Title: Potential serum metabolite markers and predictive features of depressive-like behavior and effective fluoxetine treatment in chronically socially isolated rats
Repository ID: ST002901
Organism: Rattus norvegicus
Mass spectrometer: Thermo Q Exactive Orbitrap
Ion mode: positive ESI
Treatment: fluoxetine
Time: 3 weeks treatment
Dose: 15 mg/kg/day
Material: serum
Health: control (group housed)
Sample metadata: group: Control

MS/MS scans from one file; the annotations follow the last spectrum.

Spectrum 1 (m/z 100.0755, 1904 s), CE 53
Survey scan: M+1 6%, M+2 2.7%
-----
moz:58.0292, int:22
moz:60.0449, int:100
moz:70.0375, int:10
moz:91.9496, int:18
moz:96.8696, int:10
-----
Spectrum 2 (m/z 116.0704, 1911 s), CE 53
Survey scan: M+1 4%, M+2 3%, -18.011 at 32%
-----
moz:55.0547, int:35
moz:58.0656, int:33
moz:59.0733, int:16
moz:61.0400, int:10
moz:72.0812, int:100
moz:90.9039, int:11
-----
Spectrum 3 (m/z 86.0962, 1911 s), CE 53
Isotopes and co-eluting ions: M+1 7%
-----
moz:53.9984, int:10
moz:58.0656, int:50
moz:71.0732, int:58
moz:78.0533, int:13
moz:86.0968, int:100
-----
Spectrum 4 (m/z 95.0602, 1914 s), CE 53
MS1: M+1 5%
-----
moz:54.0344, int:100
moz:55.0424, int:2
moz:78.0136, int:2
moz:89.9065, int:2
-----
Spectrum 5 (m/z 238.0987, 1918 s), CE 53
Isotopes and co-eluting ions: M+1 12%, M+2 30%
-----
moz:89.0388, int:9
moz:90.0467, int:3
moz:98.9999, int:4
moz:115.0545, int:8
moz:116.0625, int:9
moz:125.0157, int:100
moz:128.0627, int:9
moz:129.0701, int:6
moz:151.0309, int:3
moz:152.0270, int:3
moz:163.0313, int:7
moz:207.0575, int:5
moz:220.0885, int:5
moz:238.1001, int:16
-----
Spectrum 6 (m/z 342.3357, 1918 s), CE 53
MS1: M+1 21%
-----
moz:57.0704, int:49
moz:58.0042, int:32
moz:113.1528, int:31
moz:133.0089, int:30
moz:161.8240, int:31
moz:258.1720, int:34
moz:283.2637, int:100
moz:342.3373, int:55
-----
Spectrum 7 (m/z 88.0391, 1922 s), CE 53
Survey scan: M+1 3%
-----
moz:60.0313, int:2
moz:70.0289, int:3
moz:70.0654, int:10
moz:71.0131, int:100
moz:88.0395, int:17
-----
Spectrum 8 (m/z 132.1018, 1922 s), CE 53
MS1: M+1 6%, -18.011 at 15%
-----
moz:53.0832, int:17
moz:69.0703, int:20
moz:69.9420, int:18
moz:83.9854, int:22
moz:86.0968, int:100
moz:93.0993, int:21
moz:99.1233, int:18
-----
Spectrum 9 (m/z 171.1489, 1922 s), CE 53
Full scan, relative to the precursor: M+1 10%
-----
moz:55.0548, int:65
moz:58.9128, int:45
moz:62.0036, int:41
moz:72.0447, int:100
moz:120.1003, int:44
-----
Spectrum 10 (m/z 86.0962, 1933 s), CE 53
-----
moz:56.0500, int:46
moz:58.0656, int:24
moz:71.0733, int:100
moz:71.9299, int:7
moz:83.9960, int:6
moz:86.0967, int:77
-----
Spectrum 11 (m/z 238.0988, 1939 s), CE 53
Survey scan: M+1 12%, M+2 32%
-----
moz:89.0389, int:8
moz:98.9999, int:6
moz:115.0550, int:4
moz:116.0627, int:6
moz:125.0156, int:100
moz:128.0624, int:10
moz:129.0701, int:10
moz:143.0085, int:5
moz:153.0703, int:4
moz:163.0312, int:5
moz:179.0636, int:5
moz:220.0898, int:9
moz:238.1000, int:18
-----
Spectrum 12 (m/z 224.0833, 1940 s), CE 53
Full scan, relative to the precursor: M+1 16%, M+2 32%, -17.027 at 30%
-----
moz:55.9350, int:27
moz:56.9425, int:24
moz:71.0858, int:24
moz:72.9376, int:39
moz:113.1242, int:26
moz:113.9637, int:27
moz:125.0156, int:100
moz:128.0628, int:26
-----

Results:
1 (100.0755): Composition C5H10NO+; not identified further.
Assigned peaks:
  58.0292: C2H4NO+ (loss of C3H6)
  60.0449: C2H6NO+ (loss of C3H4)
2 (116.0704): Composition C5H10NO2+; not identified further.
Assigned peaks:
  55.0547: C4H7+ (loss of CH3NO2)
  58.0656: C3H8N+ (loss of C2H2O2)
  72.0812: C4H10N+ (loss of CO2)
3 (86.0962): Composition C5H12N+; not identified further. Confidence 0.99.
Assigned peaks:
  58.0656: C3H8N+ (loss of C2H4)
  86.0968: C5H12N+ precursor
Candidates, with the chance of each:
  2-ethyl-1-methylaziridine, CCC1CN1C as [M+H]+ 0.11
  n,n,n-trimethylethenaminium, C=C[N+](C)(C)C as [M]+ 0.06
  1-ethyl-2-methylaziridine, CCN1CC1C as [M+H]+ 0.05
  other 0.78
4 (95.0602): Composition C5H7N2+; not identified further. Confidence 0.97.
Assigned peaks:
  54.0344: C3H4N+ (loss of C2H3N)
5 (238.0987): C13H16ClNO, seen as [M+H]+. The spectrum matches Ketamine, CNC1(c2ccccc2Cl)CCCCC1=O (MSI level 2).
Assigned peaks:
  89.0388: C7H5+
  98.9999: C5H4Cl+
  115.0545: C9H7+
  125.0157: C7H6Cl+ chlorobenzyl
  129.0701: C10H9+
  151.0309: C9H8Cl+ (loss of C4H9NO)
  152.0270: C8H7ClN+ (loss of C5H10O)
  163.0313: C10H8Cl+ (loss of C3H9NO)
  238.1001: C13H17ClNO+ precursor
6 (342.3357): Composition C21H44NO2+; not identified further. Confidence 0.92.
Assigned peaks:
  57.0704: C4H9+
  283.2637: C18H35O2+ (loss of C3H9N)
  342.3373: C21H44NO2+ precursor
Candidates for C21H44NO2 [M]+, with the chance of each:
  hexadecanoylcholine, CCCCCCCCCCCCCCCC(=O)OCC[N+](C)(C)C 0.22
  other 0.78
7 (88.0391): Composition C3H6NO2+; not identified further.
Assigned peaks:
  71.0131: C3H3O2+ (loss of NH3)
  88.0395: C3H6NO2+ precursor
8 (132.1018): C6H14NO2+; most likely C6H13NO2 as [M+H]+. No structure assigned. Class: Carboxylic acids and derivatives.
Assigned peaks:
  69.0703: C5H9+ (loss of CH5NO2)
  86.0968: C5H12N+ (loss of CH2O2)
Candidates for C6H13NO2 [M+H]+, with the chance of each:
  Isoleucine, CCC(C)C(N)C(=O)O 0.30
  Leucine, CC(C)CC(N)C(=O)O 0.11
  Norleucine, CCCCC(N)C(=O)O 0.09
  other 0.50
9 (171.1489): Composition C9H19N2O+; not identified further. Confidence 0.95.
Assigned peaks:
  55.0548: C4H7+
  72.0447: C3H6NO+ (loss of C6H13N)
Candidates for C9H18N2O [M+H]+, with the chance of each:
  3-Cyclohexyl-1,1-dimethylurea, CN(C)C(=O)NC1CCCCC1 0.20
  other 0.80
10 (86.0962): Composition C5H12N+; not identified further. Class: Organonitrogen compounds. Confidence 1.00.
Assigned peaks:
  56.0500: C3H6N+ (loss of C2H6)
  58.0656: C3H8N+ (loss of C2H4)
  86.0967: C5H12N+ precursor
11 (238.0988): Level 3: C13H16ClNO | [M+H]+ | Ketamine or isomer | c1(Cl)ccccc1C1(NC)CCCCC1=O.
Assigned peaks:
  89.0389: C7H5+
  98.9999: C5H4Cl+
  115.0550: C9H7+
  125.0156: C7H6Cl+
  129.0701: C10H9+
  163.0312: C10H8Cl+ (loss of C3H9NO)
  238.1000: C13H17ClNO+ precursor
12 (224.0833): Composition C12H15ClNO+; not identified further. Confidence 0.91.
Assigned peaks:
  71.0858: C5H11+
  125.0156: C7H6Cl+ (loss of C5H9NO)
  128.0628: C10H8+•
